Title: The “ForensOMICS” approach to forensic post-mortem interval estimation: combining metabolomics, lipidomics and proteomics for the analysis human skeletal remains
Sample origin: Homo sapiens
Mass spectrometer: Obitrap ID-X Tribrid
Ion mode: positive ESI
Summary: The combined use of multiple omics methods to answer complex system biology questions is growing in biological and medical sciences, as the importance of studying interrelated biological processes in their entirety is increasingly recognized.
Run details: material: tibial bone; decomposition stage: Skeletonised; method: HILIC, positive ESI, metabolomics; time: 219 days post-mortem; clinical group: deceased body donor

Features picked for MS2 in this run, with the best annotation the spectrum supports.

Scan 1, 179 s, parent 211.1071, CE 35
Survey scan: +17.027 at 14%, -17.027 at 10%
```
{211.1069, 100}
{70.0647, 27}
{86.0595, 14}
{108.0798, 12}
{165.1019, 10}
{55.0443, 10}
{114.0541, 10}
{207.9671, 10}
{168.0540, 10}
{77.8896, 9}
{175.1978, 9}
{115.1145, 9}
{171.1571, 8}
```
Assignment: Composition C10H15N2O3+; not identified further. Likely class: Carboxylic acids and derivatives.
Candidates for C10H14N2O3 [M+H]+, with the chance of each: 36% Cyclic-Pro-hyp, O=C1C2CC(O)CN2C(=O)C2CCCN12; 5% Pelopurin A, O=C1C2CCCN2C(=O)C2(O)CCCN12; 59% something else
Fragment ions: 211.1069: C10H15N2O3+ (precursor); 165.1019: C9H13N2O+ (CH2O2 lost); 114.0541: C5H8NO2+ (C5H7NO lost); 108.0798: C7H10N+; 86.0595: C4H8NO+; 70.0647: C4H8N+

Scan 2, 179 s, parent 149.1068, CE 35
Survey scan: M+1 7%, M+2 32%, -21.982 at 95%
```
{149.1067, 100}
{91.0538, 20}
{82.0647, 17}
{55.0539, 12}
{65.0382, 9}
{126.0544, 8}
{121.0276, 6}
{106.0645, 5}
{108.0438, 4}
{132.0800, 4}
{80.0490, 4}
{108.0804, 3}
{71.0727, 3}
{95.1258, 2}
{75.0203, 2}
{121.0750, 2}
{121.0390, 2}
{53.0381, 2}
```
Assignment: Composition C9H13N2+; not identified further.
Candidates for C9H12N2 [M+H]+, with the chance of each: 5% benzyl(ethyl)diazene, CCN=NCc1ccccc1; 5% 7-Methyl-1,2,3,4-tetrahydro-1,8-naphthyridine, Cc1ccc2c(n1)NCCC2; 90% something else
Fragment ions: 149.1067: C9H13N2+ (precursor); 132.0800: C9H10N+ (NH3 lost); 121.0750: C7H9N2+ (C2H4 lost); 108.0804: C7H10N+ (C2H3N lost); 106.0645: C7H8N+ (C2H5N lost); 91.0538: C7H7+ (C2H6N2 lost); 82.0647: C5H8N+ (C4H5N lost); 80.0490: C5H6N+ (C4H7N lost); 65.0382: C5H5+ (C4H8N2 lost); 55.0539: C4H7+ (C5H6N2 lost); 53.0381: C4H5+ (C5H8N2 lost)

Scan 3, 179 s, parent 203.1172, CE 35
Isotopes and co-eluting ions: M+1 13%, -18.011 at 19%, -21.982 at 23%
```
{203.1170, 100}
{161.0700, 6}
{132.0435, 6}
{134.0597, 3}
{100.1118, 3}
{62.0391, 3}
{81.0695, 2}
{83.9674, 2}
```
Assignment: Best ion formula, uncertain: C12H15N2O+.
Fragment ions: 203.1170: C12H15N2O+ (precursor); 161.0700: C9H9N2O+ (C3H6 lost); 134.0597: C8H8NO+ (C4H7N lost); 132.0435: C8H6NO+ (C4H9N lost); 81.0695: C6H9+

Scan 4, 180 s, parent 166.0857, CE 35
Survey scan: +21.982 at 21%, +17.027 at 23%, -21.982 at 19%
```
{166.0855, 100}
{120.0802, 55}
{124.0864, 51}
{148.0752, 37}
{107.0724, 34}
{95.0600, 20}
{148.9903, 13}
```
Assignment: C9H12NO2+; most likely C9H11NO2 as [M+H]+. No structure assigned.
Fragment ions: 166.0855: C9H12NO2+ (precursor); 148.0752: C9H10NO+ (H2O lost); 120.0802: C8H10N+ (CH2O2 lost); 107.0724: C7H9N+•

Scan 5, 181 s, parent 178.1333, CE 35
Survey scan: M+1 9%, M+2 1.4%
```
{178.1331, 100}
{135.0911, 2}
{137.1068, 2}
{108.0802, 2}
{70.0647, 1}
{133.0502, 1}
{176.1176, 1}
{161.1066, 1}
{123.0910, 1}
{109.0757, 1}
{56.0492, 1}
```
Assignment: Composition C10H16N3+; not identified further.
Fragment ions: 178.1331: C10H16N3+ (precursor); 161.1066: C10H13N2+ (NH3 lost); 137.1068: C8H13N2+ (C2H3N lost); 135.0911: C8H11N2+ (C2H5N lost); 123.0910: C7H11N2+ (C3H5N lost); 109.0757: C6H9N2+ (C4H7N lost); 108.0802: C7H10N+ (C3H6N2 lost); 70.0647: C4H8N+; 56.0492: C3H6N+

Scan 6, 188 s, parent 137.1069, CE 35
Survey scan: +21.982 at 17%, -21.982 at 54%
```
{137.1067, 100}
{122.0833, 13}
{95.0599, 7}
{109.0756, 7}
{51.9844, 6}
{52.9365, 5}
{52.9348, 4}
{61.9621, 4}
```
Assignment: C8H13N2+; most likely C8H12N2 as [M+H]+. No structure assigned.
Candidates for C8H12N2 [M+H]+, with the chance of each: 26% 2-ethyl-3,5-dimethylpyrazine, CCc1ncc(C)nc1C; 9% 3-Ethyl-2,5-dimethylpyrazine, CCc1nc(C)cnc1C; 7% 2-Methyl-3-propylpyrazine, CCCc1nccnc1C; 58% something else
Fragment ions: 137.1067: C8H13N2+ (precursor); 122.0833: C7H10N2+•; 109.0756: C6H9N2+ (C2H4 lost); 95.0599: C5H7N2+ (C3H6 lost)

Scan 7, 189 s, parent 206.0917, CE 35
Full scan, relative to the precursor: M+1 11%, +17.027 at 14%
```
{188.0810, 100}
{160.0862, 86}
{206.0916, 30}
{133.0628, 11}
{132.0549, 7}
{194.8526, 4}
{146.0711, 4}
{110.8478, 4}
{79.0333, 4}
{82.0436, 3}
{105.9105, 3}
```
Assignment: C10H12N3O2+; most likely C10H11N3O2 as [M+H]+. No structure assigned.
Candidates for C10H11N3O2 [M+H]+, with the chance of each: 46% 4-(1H-imidazo[4,5-b]pyridin-2-yl)butanoic acid, O=C(O)CCCc1nc2ncccc2[nH]1; 54% something else
Fragment ions: 206.0916: C10H12N3O2+ (precursor); 188.0810: C10H10N3O+ (H2O lost); 160.0862: C9H10N3+ (CH2O2 lost); 133.0628: C7H7N3+•; 132.0549: C7H6N3+ (C3H6O2 lost)

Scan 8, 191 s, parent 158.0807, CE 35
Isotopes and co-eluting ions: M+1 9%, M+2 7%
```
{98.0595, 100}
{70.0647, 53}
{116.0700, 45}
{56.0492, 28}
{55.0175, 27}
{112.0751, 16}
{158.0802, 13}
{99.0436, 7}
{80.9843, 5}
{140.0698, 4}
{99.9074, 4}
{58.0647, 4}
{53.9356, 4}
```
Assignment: Composition C7H12NO3+; not identified further.
Fragment ions: 158.0802: C7H12NO3+ (precursor); 140.0698: C7H10NO2+ (H2O lost); 116.0700: C5H10NO2+ (C2H2O lost); 112.0751: C6H10NO+ (CH2O2 lost); 99.0436: C5H7O2+ (C2H5NO lost); 98.0595: C5H8NO+ (C2H4O2 lost); 70.0647: C4H8N+ (C3H4O3 lost); 58.0647: C3H8N+; 56.0492: C3H6N+; 55.0175: C3H3O+

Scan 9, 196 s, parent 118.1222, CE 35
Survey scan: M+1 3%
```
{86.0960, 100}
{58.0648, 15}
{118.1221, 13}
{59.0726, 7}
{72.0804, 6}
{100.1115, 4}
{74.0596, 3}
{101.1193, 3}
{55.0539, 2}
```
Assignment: Composition C6H16NO+; not identified further.
Fragment ions: 118.1221: C6H16NO+ (precursor); 86.0960: C5H12N+ (CH4O lost); 72.0804: C4H10N+ (C2H6O lost); 58.0648: C3H8N+ (C3H8O lost)

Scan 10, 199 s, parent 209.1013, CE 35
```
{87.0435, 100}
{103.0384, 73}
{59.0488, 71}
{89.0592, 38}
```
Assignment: Composition C8H17O6+; not identified further.
Fragment ions: 103.0384: C4H7O3+; 89.0592: C4H9O2+; 87.0435: C4H7O2+; 59.0488: C3H7O+

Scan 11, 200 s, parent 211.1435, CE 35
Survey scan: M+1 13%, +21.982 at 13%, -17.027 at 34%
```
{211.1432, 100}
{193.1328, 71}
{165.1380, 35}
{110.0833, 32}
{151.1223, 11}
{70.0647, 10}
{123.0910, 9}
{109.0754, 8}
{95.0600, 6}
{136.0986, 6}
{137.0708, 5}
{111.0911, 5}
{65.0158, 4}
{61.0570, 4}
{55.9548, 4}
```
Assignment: C11H19N2O2+; most likely C11H18N2O2 as [M+H]+. No structure assigned.
Fragment ions: 211.1432: C11H19N2O2+ (precursor); 193.1328: C11H17N2O+ (H2O lost); 165.1380: C10H17N2+ (CH2O2 lost); 151.1223: C9H15N2+ (C2H4O2 lost); 137.0708: C7H9N2O+ (C4H10O lost); 123.0910: C7H11N2+ (C4H8O2 lost); 111.0911: C6H11N2+; 109.0754: C6H9N2+; 95.0600: C5H7N2+; 70.0647: C4H8N+

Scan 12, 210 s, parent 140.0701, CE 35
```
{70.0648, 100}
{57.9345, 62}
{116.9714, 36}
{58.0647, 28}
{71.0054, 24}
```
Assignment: Composition C7H10NO2+; not identified further.
Candidates for C7H11NO3 [M+H-H2O]+, with the chance of each: 20% N-acetylproline, CC(=O)N1CCCC1C(=O)O; 80% something else
Fragment ions: 70.0648: C4H8N+ (C3H2O2 lost); 58.0647: C3H8N+ (C4H2O2 lost)

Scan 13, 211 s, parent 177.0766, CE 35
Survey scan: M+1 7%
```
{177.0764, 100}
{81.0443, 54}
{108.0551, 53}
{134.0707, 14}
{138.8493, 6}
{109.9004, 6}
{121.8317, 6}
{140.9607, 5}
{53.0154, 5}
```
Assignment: Composition C8H9N4O+; not identified further.
Fragment ions: 177.0764: C8H9N4O+ (precursor); 134.0707: C7H8N3+ (HNCO lost); 108.0551: C5H6N3+ (C3H3NO lost); 81.0443: C4H5N2+ (C4H4N2O lost)

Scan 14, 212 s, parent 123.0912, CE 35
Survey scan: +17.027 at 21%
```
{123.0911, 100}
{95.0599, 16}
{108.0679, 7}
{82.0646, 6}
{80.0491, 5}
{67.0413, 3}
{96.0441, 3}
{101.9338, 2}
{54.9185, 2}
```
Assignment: Composition C7H11N2+; not identified further.
Fragment ions: 123.0911: C7H11N2+ (precursor); 108.0679: C6H8N2+•; 95.0599: C5H7N2+ (C2H4 lost); 82.0646: C5H8N+ (C2H3N lost); 80.0491: C5H6N+ (C2H5N lost)

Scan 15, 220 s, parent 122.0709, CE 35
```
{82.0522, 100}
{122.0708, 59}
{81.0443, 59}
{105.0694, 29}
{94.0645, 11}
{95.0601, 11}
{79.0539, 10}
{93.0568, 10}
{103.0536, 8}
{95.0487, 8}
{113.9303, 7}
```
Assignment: Composition C6H8N3+; not identified further.
Fragment ions: 122.0708: C6H8N3+ (precursor); 95.0601: C5H7N2+ (HCN lost); 81.0443: C4H5N2+ (C2H3N lost)

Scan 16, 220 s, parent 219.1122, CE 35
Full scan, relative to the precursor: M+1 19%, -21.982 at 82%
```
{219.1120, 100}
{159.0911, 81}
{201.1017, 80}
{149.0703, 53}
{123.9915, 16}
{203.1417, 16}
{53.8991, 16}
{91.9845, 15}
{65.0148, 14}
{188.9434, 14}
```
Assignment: Composition C12H15N2O2+; not identified further.
Fragment ions: 219.1120: C12H15N2O2+ (precursor); 201.1017: C12H13N2O+ (H2O lost); 159.0911: C10H11N2+ (C2H4O2 lost); 149.0703: C8H9N2O+ (C4H6O lost)

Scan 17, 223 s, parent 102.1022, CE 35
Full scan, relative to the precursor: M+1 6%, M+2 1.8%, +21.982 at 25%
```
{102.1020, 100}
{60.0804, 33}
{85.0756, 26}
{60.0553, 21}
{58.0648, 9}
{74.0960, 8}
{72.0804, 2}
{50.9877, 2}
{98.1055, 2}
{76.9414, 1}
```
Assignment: C4H12N3+; most likely C4H11N3 as [M+H]+. No structure assigned.
Candidates for C4H11N3 [M+H]+, with the chance of each: 29% 2-propylguanidine, CCCN=C(N)N; 71% something else
Fragment ions: 102.1020: C4H12N3+ (precursor); 85.0756: C4H9N2+ (NH3 lost); 60.0804: C3H10N+ (CH2N2 lost); 58.0648: C3H8N+ (CH4N2 lost)

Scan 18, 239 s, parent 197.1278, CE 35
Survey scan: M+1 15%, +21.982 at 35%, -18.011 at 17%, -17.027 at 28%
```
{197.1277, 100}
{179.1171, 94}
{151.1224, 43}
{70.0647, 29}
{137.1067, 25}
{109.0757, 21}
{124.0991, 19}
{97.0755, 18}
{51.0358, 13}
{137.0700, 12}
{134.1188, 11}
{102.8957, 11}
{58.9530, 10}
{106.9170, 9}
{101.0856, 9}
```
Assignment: C10H17N2O2+; most likely C10H16N2O2 as [M+H]+. No structure assigned.
Fragment ions: 197.1277: C10H17N2O2+ (precursor); 179.1171: C10H15N2O+ (H2O lost); 151.1224: C9H15N2+ (CH2O2 lost); 137.1067: C8H13N2+ (C2H4O2 lost); 137.0700: C7H9N2O+ (C3H8O lost); 109.0757: C6H9N2+ (C4H8O2 lost); 97.0755: C5H9N2+; 70.0647: C4H8N+

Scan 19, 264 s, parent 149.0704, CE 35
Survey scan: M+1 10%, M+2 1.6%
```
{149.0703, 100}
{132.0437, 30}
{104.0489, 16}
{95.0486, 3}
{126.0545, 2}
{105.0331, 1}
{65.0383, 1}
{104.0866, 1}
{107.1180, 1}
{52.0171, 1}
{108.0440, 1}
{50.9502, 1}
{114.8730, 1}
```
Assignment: Composition C8H9N2O+; not identified further.
Fragment ions: 149.0703: C8H9N2O+ (precursor); 132.0437: C8H6NO+ (NH3 lost); 105.0331: C7H5O+ (CH4N2 lost); 104.0489: C7H6N+ (CH3NO lost); 95.0486: C6H7O+ (C2H2N2 lost); 65.0383: C5H5+ (C3H4N2O lost)

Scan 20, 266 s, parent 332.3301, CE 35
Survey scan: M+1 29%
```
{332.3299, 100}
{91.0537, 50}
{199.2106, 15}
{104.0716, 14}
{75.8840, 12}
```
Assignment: Composition C23H42N+; not identified further.
Fragment ions: 332.3299: C23H42N+ (precursor); 91.0537: C7H7+

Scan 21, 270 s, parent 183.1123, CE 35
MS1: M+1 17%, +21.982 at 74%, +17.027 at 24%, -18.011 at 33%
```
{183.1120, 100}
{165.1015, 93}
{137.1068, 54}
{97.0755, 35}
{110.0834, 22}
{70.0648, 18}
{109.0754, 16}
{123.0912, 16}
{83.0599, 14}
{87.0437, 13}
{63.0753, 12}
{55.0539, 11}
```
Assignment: C9H15N2O2+; most likely C9H14N2O2 as [M+H]+. No structure assigned.
Fragment ions: 183.1120: C9H15N2O2+ (precursor); 165.1015: C9H13N2O+ (H2O lost); 137.1068: C8H13N2+ (CH2O2 lost); 123.0912: C7H11N2+ (C2H4O2 lost); 109.0754: C6H9N2+ (C3H6O2 lost); 97.0755: C5H9N2+ (C4H6O2 lost); 87.0437: C4H7O2+ (C5H8N2 lost); 83.0599: C4H7N2+; 70.0648: C4H8N+; 55.0539: C4H7+

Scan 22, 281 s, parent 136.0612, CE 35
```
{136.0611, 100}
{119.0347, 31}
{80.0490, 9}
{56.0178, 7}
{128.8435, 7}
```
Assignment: Composition C5H6N5+; not identified further.
Fragment ions: 136.0611: C5H6N5+ (precursor); 119.0347: C5H3N4+ (NH3 lost)

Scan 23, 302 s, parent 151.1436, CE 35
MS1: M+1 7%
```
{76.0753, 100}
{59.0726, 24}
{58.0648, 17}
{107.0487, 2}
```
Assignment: Composition C6H19N2O2+; not identified further.
Fragment ions: 76.0753: C3H10NO+ (C3H9NO lost); 58.0648: C3H8N+ (C3H11NO2 lost)

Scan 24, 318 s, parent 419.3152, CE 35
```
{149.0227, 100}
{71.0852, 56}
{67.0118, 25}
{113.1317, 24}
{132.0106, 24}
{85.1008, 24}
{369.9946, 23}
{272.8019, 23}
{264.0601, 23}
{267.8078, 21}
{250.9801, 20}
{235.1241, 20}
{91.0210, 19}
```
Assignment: Composition C26H43O4+; not identified further. Likely class: Benzene and substituted derivatives.
Fragment ions: 149.0227: C8H5O3+; 113.1317: C8H17+; 85.1008: C6H13+; 71.0852: C5H11+

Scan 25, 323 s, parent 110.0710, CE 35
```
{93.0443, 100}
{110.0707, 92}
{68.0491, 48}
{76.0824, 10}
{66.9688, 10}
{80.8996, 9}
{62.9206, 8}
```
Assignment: C5H8N3+; most likely C5H7N3 as [M+H]+. No structure assigned.
Fragment ions: 110.0707: C5H8N3+ (precursor); 93.0443: C5H5N2+ (NH3 lost); 68.0491: C4H6N+ (CH2N2 lost)

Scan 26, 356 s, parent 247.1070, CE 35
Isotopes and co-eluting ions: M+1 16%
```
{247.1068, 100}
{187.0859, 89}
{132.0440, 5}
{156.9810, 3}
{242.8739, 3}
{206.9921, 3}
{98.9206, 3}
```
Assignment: Composition C13H15N2O3+; not identified further.
Fragment ions: 247.1068: C13H15N2O3+ (precursor); 187.0859: C11H11N2O+ (C2H4O2 lost); 132.0440: C8H6NO+

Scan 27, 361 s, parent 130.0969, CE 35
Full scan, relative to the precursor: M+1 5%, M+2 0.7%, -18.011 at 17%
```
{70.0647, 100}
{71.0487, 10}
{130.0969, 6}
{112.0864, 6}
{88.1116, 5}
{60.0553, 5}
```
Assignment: C5H12N3O+; most likely C5H11N3O as [M+H]+. No structure assigned.
Candidates for C5H11N3O [M+H]+, with the chance of each: 30% 4-guanidinobutanal, N=C(N)NCCCC=O; 15% 2-hydroxypyrrolidine-1-carboximidamide, N=C(N)N1CCCC1O; 55% something else
Fragment ions: 130.0969: C5H12N3O+ (precursor); 112.0864: C5H10N3+ (H2O lost); 71.0487: C4H7O+ (CH5N3 lost); 70.0647: C4H8N+ (CH4N2O lost)

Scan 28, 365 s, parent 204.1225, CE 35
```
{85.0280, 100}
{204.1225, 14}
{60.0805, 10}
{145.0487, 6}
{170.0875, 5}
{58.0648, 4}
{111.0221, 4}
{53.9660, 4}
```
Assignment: Composition C9H18NO4+; not identified further.
Fragment ions: 204.1225: C9H18NO4+ (precursor); 145.0487: C6H9O4+ (C3H9N lost); 85.0280: C4H5O2+; 60.0805: C3H10N+; 58.0648: C3H8N+

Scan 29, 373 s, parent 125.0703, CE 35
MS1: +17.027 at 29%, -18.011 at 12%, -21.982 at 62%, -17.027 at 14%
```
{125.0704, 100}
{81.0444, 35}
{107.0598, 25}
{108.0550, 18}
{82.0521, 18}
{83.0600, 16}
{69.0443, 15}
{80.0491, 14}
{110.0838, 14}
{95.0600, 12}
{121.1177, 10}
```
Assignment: C6H9N2O+; most likely C6H8N2O as [M+H]+. No structure assigned.
Fragment ions: 125.0704: C6H9N2O+ (precursor); 107.0598: C6H7N2+ (H2O lost); 95.0600: C5H7N2+ (CH2O lost); 83.0600: C4H7N2+ (C2H2O lost); 81.0444: C4H5N2+ (C2H4O lost); 80.0491: C5H6N+ (CH3NO lost); 69.0443: C3H5N2+ (C3H4O lost)
